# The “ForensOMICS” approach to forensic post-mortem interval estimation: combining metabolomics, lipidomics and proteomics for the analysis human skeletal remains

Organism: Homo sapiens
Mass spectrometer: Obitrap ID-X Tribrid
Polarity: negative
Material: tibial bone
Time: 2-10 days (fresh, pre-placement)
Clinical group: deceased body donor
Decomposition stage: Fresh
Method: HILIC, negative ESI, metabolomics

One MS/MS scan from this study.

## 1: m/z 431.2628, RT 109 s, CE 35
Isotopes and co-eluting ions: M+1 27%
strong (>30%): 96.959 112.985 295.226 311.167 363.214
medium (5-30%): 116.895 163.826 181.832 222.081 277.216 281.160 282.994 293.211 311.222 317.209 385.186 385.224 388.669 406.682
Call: Ion formula C22H39O8-; adduct and structure open. This ion alone may not settle the call. (p = 0.90)
